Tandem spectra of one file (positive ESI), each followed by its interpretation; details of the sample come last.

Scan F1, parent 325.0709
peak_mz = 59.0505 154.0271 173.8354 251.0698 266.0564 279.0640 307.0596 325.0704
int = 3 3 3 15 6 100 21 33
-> Ion formula C18H13O6+; adduct and structure open. Elutes at 61.6 min.
Peak assignments: 251.0698 C16H11O3+; 279.0640 C17H11O4+; 307.0596 C18H11O5+; 325.0704 C18H13O6+ precursor
Structure candidates for C18H12O6 [M+H]+, most likely first: Fluostatin C, CC12OC1C(O)c1c(cc(O)c3c1C(=O)c1cccc(O)c1-3)C2=O: 0.30; none of these: 0.70

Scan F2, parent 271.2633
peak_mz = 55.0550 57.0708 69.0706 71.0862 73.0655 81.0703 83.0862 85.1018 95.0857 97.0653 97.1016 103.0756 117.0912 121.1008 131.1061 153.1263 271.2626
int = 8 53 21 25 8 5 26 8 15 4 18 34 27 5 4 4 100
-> Likely formula C17H34O2 ([M+H]+, ion C17H35O2+). Likely class: Fatty Acyls. Elutes at 61.6 min.
Peak assignments: 55.0550 C4H7+; 57.0708 C4H9+; 69.0706 C5H9+; 71.0862 C5H11+; 73.0655 C4H9O+; 81.0703 C6H9+; 83.0862 C6H11+; 85.1018 C6H13+; 95.0857 C7H11+; 97.0653 C6H9O+; 97.1016 C7H13+; 103.0756 C5H11O2+; 117.0912 C6H13O2+; 121.1008 C9H13+; 131.1061 C7H15O2+; 271.2626 C17H35O2+ precursor
Structure candidates for C17H34O2 [M+H]+, most likely first: Methyl hexadecanoate, CCCCCCCCCCCCCCCC(=O)OC: 0.37; none of these: 0.63

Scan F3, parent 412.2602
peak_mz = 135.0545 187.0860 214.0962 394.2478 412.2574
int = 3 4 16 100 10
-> Formula C24H33N3O3 ([M+H]+), rings plus double bonds: 10. No structure assigned. Elutes at 61.8 min.
Peak assignments: 214.0962 C12H12N3O+; 394.2478 C24H32N3O2+; 412.2574 C24H34N3O3+ precursor

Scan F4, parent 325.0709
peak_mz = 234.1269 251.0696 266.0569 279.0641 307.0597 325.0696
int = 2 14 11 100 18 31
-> Ion formula C18H13O6+; adduct and structure open. Elutes at 61.6 min.
Peak assignments: 251.0696 C16H11O3+; 266.0569 C16H10O4+•; 279.0641 C17H11O4+; 307.0597 C18H11O5+; 325.0696 C18H13O6+ precursor
Structure candidates for C18H12O6 [M+H]+, most likely first: Fluostatin C, CC12OC1C(O)c1c(cc(O)c3c1C(=O)c1cccc(O)c1-3)C2=O: 0.30; none of these: 0.70

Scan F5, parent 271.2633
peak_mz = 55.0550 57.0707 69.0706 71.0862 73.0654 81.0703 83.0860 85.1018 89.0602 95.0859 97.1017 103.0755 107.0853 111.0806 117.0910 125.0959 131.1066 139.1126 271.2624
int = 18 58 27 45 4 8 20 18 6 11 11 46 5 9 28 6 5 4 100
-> Likely formula C17H34O2 ([M+H]+, ion C17H35O2+). Likely class: Fatty Acyls. Elutes at 61.9 min.
Peak assignments: 55.0550 C4H7+; 57.0707 C4H9+; 69.0706 C5H9+; 71.0862 C5H11+; 73.0654 C4H9O+; 81.0703 C6H9+; 83.0860 C6H11+; 85.1018 C6H13+; 95.0859 C7H11+; 97.1017 C7H13+; 103.0755 C5H11O2+; 107.0853 C8H11+; 111.0806 C7H11O+; 117.0910 C6H13O2+; 125.0959 C8H13O+; 131.1066 C7H15O2+; 271.2624 C17H35O2+ precursor
Structure candidates for C17H34O2 [M+H]+, most likely first: Methyl hexadecanoate, CCCCCCCCCCCCCCCC(=O)OC: 0.38; none of these: 0.62

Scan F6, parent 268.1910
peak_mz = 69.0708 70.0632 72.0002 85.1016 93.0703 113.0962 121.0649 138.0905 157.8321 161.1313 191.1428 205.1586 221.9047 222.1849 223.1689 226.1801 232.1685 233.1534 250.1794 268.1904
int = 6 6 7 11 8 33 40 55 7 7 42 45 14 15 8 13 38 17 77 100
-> Ion formula C15H26NO3+; adduct and structure open. Elutes at 62.0 min.
Peak assignments: 69.0708 C5H9+; 85.1016 C6H13+; 93.0703 C7H9+; 113.0962 C7H13O+; 121.0649 C8H9O+; 138.0905 C8H12NO+; 161.1313 C12H17+; 191.1428 C13H19O+; 205.1586 C14H21O+; 222.1849 C14H24NO+; 223.1689 C14H23O2+; 226.1801 C13H24NO2+; 232.1685 C15H22NO+; 233.1534 C15H21O2+; 250.1794 C15H24NO2+; 268.1904 C15H26NO3+ precursor

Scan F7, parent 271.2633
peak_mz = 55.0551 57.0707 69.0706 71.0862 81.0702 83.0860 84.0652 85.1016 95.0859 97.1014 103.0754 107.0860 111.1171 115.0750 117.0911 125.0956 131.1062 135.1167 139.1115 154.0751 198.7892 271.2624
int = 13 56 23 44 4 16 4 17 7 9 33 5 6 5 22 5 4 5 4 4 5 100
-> Likely formula C17H34O2 ([M+H]+, ion C17H35O2+). Likely class: Fatty Acyls. Elutes at 61.8 min.
Peak assignments: 55.0551 C4H7+; 57.0707 C4H9+; 69.0706 C5H9+; 71.0862 C5H11+; 81.0702 C6H9+; 83.0860 C6H11+; 85.1016 C6H13+; 95.0859 C7H11+; 97.1014 C7H13+; 103.0754 C5H11O2+; 107.0860 C8H11+; 111.1171 C8H15+; 115.0750 C6H11O2+; 117.0911 C6H13O2+; 125.0956 C8H13O+; 131.1062 C7H15O2+; 135.1167 C10H15+; 139.1115 C9H15O+; 271.2624 C17H35O2+ precursor
Structure candidates for C17H34O2 [M+H]+, most likely first: Methyl hexadecanoate, CCCCCCCCCCCCCCCC(=O)OC: 0.37; none of these: 0.63

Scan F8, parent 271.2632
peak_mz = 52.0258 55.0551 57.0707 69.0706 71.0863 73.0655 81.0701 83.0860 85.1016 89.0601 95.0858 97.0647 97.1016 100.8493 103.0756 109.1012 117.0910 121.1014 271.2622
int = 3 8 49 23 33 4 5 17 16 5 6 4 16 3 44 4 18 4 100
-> Likely formula C17H34O2 ([M+H]+, ion C17H35O2+). Likely class: Fatty Acyls. Elutes at 61.9 min.
Peak assignments: 55.0551 C4H7+; 57.0707 C4H9+; 69.0706 C5H9+; 71.0863 C5H11+; 73.0655 C4H9O+; 81.0701 C6H9+; 83.0860 C6H11+; 85.1016 C6H13+; 95.0858 C7H11+; 97.0647 C6H9O+; 97.1016 C7H13+; 103.0756 C5H11O2+; 109.1012 C8H13+; 117.0910 C6H13O2+; 121.1014 C9H13+; 271.2622 C17H35O2+ precursor
Structure candidates for C17H34O2 [M+H]+, most likely first: Methyl hexadecanoate, CCCCCCCCCCCCCCCC(=O)OC: 0.37; none of these: 0.63

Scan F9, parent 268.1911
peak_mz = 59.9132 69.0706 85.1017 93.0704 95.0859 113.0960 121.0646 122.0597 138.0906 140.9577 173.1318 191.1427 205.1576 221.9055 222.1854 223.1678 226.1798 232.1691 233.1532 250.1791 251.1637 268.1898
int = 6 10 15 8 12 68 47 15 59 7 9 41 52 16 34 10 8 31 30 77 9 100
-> Ion formula C15H26NO3+; adduct and structure open. Elutes at 62.0 min.
Peak assignments: 69.0706 C5H9+; 85.1017 C6H13+; 93.0704 C7H9+; 95.0859 C7H11+; 113.0960 C7H13O+; 121.0646 C8H9O+; 122.0597 C7H8NO+; 138.0906 C8H12NO+; 173.1318 C13H17+; 191.1427 C13H19O+; 205.1576 C14H21O+; 222.1854 C14H24NO+; 223.1678 C14H23O2+; 226.1798 C13H24NO2+; 232.1691 C15H22NO+; 233.1532 C15H21O2+; 250.1791 C15H24NO2+; 251.1637 C15H23O3+; 268.1898 C15H26NO3+ precursor

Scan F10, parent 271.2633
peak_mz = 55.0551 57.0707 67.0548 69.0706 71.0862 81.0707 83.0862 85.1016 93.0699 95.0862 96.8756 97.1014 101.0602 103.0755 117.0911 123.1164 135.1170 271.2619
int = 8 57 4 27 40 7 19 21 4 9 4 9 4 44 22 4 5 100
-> Likely formula C17H34O2 ([M+H]+, ion C17H35O2+). Likely class: Fatty Acyls. Elutes at 62.0 min.
Peak assignments: 55.0551 C4H7+; 57.0707 C4H9+; 67.0548 C5H7+; 69.0706 C5H9+; 71.0862 C5H11+; 81.0707 C6H9+; 83.0862 C6H11+; 85.1016 C6H13+; 93.0699 C7H9+; 95.0862 C7H11+; 97.1014 C7H13+; 101.0602 C5H9O2+; 103.0755 C5H11O2+; 117.0911 C6H13O2+; 123.1164 C9H15+; 135.1170 C10H15+; 271.2619 C17H35O2+ precursor
Structure candidates for C17H34O2 [M+H]+, most likely first: Methyl hexadecanoate, CCCCCCCCCCCCCCCC(=O)OC: 0.37; none of these: 0.63

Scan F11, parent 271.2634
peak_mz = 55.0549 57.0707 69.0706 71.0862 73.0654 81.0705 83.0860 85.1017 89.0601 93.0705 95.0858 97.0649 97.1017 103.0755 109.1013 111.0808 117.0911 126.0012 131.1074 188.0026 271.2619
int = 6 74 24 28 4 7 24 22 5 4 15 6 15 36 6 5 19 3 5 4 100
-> Likely formula C17H34O2 ([M+H]+, ion C17H35O2+). Likely class: Fatty Acyls. Elutes at 61.7 min.
Peak assignments: 55.0549 C4H7+; 57.0707 C4H9+; 69.0706 C5H9+; 71.0862 C5H11+; 73.0654 C4H9O+; 81.0705 C6H9+; 83.0860 C6H11+; 85.1017 C6H13+; 93.0705 C7H9+; 95.0858 C7H11+; 97.0649 C6H9O+; 97.1017 C7H13+; 103.0755 C5H11O2+; 109.1013 C8H13+; 111.0808 C7H11O+; 117.0911 C6H13O2+; 131.1074 C7H15O2+; 271.2619 C17H35O2+ precursor
Structure candidates for C17H34O2 [M+H]+, most likely first: Methyl hexadecanoate, CCCCCCCCCCCCCCCC(=O)OC: 0.38; none of these: 0.62

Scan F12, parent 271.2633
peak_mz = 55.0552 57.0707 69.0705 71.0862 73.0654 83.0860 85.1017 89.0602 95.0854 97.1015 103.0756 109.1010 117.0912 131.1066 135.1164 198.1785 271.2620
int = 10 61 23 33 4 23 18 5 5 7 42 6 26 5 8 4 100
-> Likely formula C17H34O2 ([M+H]+, ion C17H35O2+). Likely class: Fatty Acyls. Elutes at 62.0 min.
Peak assignments: 57.0707 C4H9+; 69.0705 C5H9+; 71.0862 C5H11+; 73.0654 C4H9O+; 83.0860 C6H11+; 85.1017 C6H13+; 95.0854 C7H11+; 97.1015 C7H13+; 103.0756 C5H11O2+; 109.1010 C8H13+; 117.0912 C6H13O2+; 131.1066 C7H15O2+; 135.1164 C10H15+; 271.2620 C17H35O2+ precursor
Structure candidates for C17H34O2 [M+H]+, most likely first: Methyl hexadecanoate, CCCCCCCCCCCCCCCC(=O)OC: 0.37; none of these: 0.63

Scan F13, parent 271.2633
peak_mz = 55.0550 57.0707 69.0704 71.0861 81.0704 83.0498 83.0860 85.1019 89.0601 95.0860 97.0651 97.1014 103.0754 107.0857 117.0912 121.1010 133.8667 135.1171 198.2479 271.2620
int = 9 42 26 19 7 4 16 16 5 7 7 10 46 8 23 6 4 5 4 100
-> Likely formula C17H34O2 ([M+H]+, ion C17H35O2+). Elutes at 61.8 min.
Peak assignments: 55.0550 C4H7+; 57.0707 C4H9+; 69.0704 C5H9+; 71.0861 C5H11+; 81.0704 C6H9+; 83.0498 C5H7O+; 83.0860 C6H11+; 85.1019 C6H13+; 95.0860 C7H11+; 97.0651 C6H9O+; 97.1014 C7H13+; 103.0754 C5H11O2+; 107.0857 C8H11+; 117.0912 C6H13O2+; 121.1010 C9H13+; 135.1171 C10H15+; 271.2620 C17H35O2+ precursor
Structure candidates for C17H34O2 [M+H]+, most likely first: Methyl hexadecanoate, CCCCCCCCCCCCCCCC(=O)OC: 0.37; none of these: 0.63

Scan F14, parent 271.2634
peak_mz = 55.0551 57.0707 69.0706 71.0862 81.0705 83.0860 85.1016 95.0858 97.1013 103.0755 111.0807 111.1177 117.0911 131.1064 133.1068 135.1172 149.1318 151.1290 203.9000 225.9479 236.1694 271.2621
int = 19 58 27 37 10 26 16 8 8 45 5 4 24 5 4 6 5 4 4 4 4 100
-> Likely formula C17H34O2 ([M+H]+, ion C17H35O2+). Likely class: Fatty Acyls. Elutes at 61.7 min.
Peak assignments: 55.0551 C4H7+; 57.0707 C4H9+; 69.0706 C5H9+; 71.0862 C5H11+; 81.0705 C6H9+; 83.0860 C6H11+; 85.1016 C6H13+; 95.0858 C7H11+; 97.1013 C7H13+; 103.0755 C5H11O2+; 111.0807 C7H11O+; 117.0911 C6H13O2+; 131.1064 C7H15O2+; 135.1172 C10H15+; 149.1318 C11H17+; 271.2621 C17H35O2+ precursor
Structure candidates for C17H34O2 [M+H]+, most likely first: Methyl hexadecanoate, CCCCCCCCCCCCCCCC(=O)OC: 0.37; none of these: 0.63

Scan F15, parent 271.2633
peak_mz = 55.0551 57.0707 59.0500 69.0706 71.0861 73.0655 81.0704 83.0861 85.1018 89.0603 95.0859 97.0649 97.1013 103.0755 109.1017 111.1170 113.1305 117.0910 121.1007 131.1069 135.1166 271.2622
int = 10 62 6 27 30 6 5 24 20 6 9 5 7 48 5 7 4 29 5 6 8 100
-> Likely formula C17H34O2 ([M+H]+, ion C17H35O2+). Likely class: Fatty Acyls. Elutes at 61.7 min.
Peak assignments: 57.0707 C4H9+; 59.0500 C3H7O+; 69.0706 C5H9+; 71.0861 C5H11+; 73.0655 C4H9O+; 81.0704 C6H9+; 83.0861 C6H11+; 85.1018 C6H13+; 95.0859 C7H11+; 97.0649 C6H9O+; 97.1013 C7H13+; 103.0755 C5H11O2+; 109.1017 C8H13+; 111.1170 C8H15+; 117.0910 C6H13O2+; 121.1007 C9H13+; 131.1069 C7H15O2+; 135.1166 C10H15+; 271.2622 C17H35O2+ precursor
Structure candidates for C17H34O2 [M+H]+, most likely first: Methyl hexadecanoate, CCCCCCCCCCCCCCCC(=O)OC: 0.38; none of these: 0.62

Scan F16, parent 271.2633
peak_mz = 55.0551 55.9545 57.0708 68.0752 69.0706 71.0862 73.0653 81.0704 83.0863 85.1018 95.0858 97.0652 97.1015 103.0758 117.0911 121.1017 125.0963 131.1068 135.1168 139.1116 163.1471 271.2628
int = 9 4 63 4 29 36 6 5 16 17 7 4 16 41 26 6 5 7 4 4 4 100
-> Likely formula C17H34O2 ([M+H]+, ion C17H35O2+). Likely class: Fatty Acyls. Elutes at 62.0 min.
Peak assignments: 55.0551 C4H7+; 57.0708 C4H9+; 69.0706 C5H9+; 71.0862 C5H11+; 73.0653 C4H9O+; 81.0704 C6H9+; 83.0863 C6H11+; 85.1018 C6H13+; 95.0858 C7H11+; 97.0652 C6H9O+; 97.1015 C7H13+; 103.0758 C5H11O2+; 117.0911 C6H13O2+; 121.1017 C9H13+; 125.0963 C8H13O+; 131.1068 C7H15O2+; 135.1168 C10H15+; 139.1116 C9H15O+; 271.2628 C17H35O2+ precursor
Structure candidates for C17H34O2 [M+H]+, most likely first: Methyl hexadecanoate, CCCCCCCCCCCCCCCC(=O)OC: 0.37; none of these: 0.63

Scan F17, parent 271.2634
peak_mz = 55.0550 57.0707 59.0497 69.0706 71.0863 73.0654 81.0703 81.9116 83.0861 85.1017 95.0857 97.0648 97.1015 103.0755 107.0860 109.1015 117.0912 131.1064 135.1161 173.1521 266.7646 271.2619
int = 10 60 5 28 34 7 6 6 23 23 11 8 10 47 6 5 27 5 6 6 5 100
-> Likely formula C17H34O2 ([M+H]+, ion C17H35O2+). Elutes at 61.7 min.
Peak assignments: 55.0550 C4H7+; 57.0707 C4H9+; 59.0497 C3H7O+; 69.0706 C5H9+; 71.0863 C5H11+; 73.0654 C4H9O+; 81.0703 C6H9+; 83.0861 C6H11+; 85.1017 C6H13+; 95.0857 C7H11+; 97.0648 C6H9O+; 97.1015 C7H13+; 103.0755 C5H11O2+; 107.0860 C8H11+; 109.1015 C8H13+; 117.0912 C6H13O2+; 131.1064 C7H15O2+; 135.1161 C10H15+; 271.2619 C17H35O2+ precursor
Structure candidates for C17H34O2 [M+H]+, most likely first: Methyl hexadecanoate, CCCCCCCCCCCCCCCC(=O)OC: 0.37; none of these: 0.63

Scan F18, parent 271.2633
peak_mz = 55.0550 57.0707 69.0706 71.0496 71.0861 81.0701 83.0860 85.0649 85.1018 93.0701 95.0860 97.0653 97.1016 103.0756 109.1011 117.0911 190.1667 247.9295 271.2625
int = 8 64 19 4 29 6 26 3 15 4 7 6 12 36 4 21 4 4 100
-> Likely formula C17H34O2 ([M+H]+, ion C17H35O2+). Likely class: Fatty Acyls. Elutes at 61.8 min.
Peak assignments: 55.0550 C4H7+; 57.0707 C4H9+; 69.0706 C5H9+; 71.0496 C4H7O+; 71.0861 C5H11+; 81.0701 C6H9+; 83.0860 C6H11+; 85.0649 C5H9O+; 85.1018 C6H13+; 93.0701 C7H9+; 95.0860 C7H11+; 97.0653 C6H9O+; 97.1016 C7H13+; 103.0756 C5H11O2+; 109.1011 C8H13+; 117.0911 C6H13O2+; 271.2625 C17H35O2+ precursor
Structure candidates for C17H34O2 [M+H]+, most likely first: Methyl hexadecanoate, CCCCCCCCCCCCCCCC(=O)OC: 0.37; none of these: 0.63

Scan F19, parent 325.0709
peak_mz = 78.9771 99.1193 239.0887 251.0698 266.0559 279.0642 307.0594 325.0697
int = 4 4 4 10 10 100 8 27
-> Ion formula C18H13O6+; adduct and structure open. Elutes at 61.7 min.
Peak assignments: 251.0698 C16H11O3+; 279.0642 C17H11O4+; 307.0594 C18H11O5+; 325.0697 C18H13O6+ precursor
Structure candidates for C18H12O6 [M+H]+, most likely first: Fluostatin C, CC12OC1C(O)c1c(cc(O)c3c1C(=O)c1cccc(O)c1-3)C2=O: 0.30; none of these: 0.70

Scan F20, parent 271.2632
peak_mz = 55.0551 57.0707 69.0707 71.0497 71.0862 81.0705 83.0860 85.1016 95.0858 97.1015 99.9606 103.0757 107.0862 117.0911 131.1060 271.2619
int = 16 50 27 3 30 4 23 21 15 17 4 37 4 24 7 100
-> Likely formula C17H34O2 ([M+H]+, ion C17H35O2+). Elutes at 61.9 min.
Peak assignments: 55.0551 C4H7+; 57.0707 C4H9+; 69.0707 C5H9+; 71.0497 C4H7O+; 71.0862 C5H11+; 81.0705 C6H9+; 83.0860 C6H11+; 85.1016 C6H13+; 95.0858 C7H11+; 97.1015 C7H13+; 103.0757 C5H11O2+; 107.0862 C8H11+; 117.0911 C6H13O2+; 131.1060 C7H15O2+; 271.2619 C17H35O2+ precursor
Structure candidates for C17H34O2 [M+H]+, most likely first: Methyl hexadecanoate, CCCCCCCCCCCCCCCC(=O)OC: 0.37; none of these: 0.63

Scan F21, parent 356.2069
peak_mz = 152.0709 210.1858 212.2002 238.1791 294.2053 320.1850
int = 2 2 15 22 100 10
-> Ion formula C18H30NO6+; adduct and structure open. Elutes at 61.8 min.
Peak assignments: 212.2002 C13H26NO+; 238.1791 C14H24NO2+; 294.2053 C17H28NO3+; 320.1850 C18H26NO4+

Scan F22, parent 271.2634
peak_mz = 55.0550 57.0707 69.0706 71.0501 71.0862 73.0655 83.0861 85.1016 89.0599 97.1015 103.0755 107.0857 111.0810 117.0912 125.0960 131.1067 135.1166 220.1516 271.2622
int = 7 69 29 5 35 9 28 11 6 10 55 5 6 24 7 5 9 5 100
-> Likely formula C17H34O2 ([M+H]+, ion C17H35O2+). Likely class: Fatty Acyls. Elutes at 61.8 min.
Peak assignments: 55.0550 C4H7+; 57.0707 C4H9+; 69.0706 C5H9+; 71.0862 C5H11+; 73.0655 C4H9O+; 83.0861 C6H11+; 85.1016 C6H13+; 97.1015 C7H13+; 103.0755 C5H11O2+; 107.0857 C8H11+; 111.0810 C7H11O+; 117.0912 C6H13O2+; 125.0960 C8H13O+; 131.1067 C7H15O2+; 135.1166 C10H15+; 271.2622 C17H35O2+ precursor
Structure candidates for C17H34O2 [M+H]+, most likely first: Methyl hexadecanoate, CCCCCCCCCCCCCCCC(=O)OC: 0.37; none of these: 0.63

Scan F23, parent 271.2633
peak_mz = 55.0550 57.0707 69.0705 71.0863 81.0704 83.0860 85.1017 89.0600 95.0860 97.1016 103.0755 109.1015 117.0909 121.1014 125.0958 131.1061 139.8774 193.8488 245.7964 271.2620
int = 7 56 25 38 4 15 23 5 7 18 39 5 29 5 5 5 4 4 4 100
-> Likely formula C17H34O2 ([M+H]+, ion C17H35O2+). Likely class: Fatty Acyls. Elutes at 61.6 min.
Peak assignments: 55.0550 C4H7+; 57.0707 C4H9+; 69.0705 C5H9+; 71.0863 C5H11+; 81.0704 C6H9+; 83.0860 C6H11+; 85.1017 C6H13+; 95.0860 C7H11+; 97.1016 C7H13+; 103.0755 C5H11O2+; 109.1015 C8H13+; 117.0909 C6H13O2+; 121.1014 C9H13+; 125.0958 C8H13O+; 131.1061 C7H15O2+; 271.2620 C17H35O2+ precursor
Structure candidates for C17H34O2 [M+H]+, most likely first: Methyl hexadecanoate, CCCCCCCCCCCCCCCC(=O)OC: 0.37; none of these: 0.63

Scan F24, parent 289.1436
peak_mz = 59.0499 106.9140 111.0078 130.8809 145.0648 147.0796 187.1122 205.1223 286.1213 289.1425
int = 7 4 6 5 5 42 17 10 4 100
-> Ion formula C17H21O4+; adduct and structure open. Elutes at 62.0 min.
Peak assignments: 59.0499 C3H7O+; 111.0078 C5H3O3+; 145.0648 C10H9O+; 147.0796 C10H11O+; 187.1122 C13H15O+; 205.1223 C13H17O2+; 289.1425 C17H21O4+ precursor

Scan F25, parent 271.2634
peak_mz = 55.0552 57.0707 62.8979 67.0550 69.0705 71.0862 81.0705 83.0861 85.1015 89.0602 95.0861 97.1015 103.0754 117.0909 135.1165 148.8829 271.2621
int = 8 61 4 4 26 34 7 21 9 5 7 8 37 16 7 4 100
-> Likely formula C17H34O2 ([M+H]+, ion C17H35O2+). Likely class: Fatty Acyls. Elutes at 62.0 min.
Peak assignments: 57.0707 C4H9+; 67.0550 C5H7+; 69.0705 C5H9+; 71.0862 C5H11+; 81.0705 C6H9+; 83.0861 C6H11+; 85.1015 C6H13+; 95.0861 C7H11+; 97.1015 C7H13+; 103.0754 C5H11O2+; 117.0909 C6H13O2+; 135.1165 C10H15+; 271.2621 C17H35O2+ precursor
Structure candidates for C17H34O2 [M+H]+, most likely first: Methyl hexadecanoate, CCCCCCCCCCCCCCCC(=O)OC: 0.37; none of these: 0.63

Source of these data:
Organism or sample type: Streptomyces coelicolor
Mass spectrometer: Diones UltiMate 3000
Study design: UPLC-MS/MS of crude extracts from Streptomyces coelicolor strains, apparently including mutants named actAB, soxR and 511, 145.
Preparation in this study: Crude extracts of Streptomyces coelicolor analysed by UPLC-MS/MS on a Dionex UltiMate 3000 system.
Title: Streptomyces data August 2019
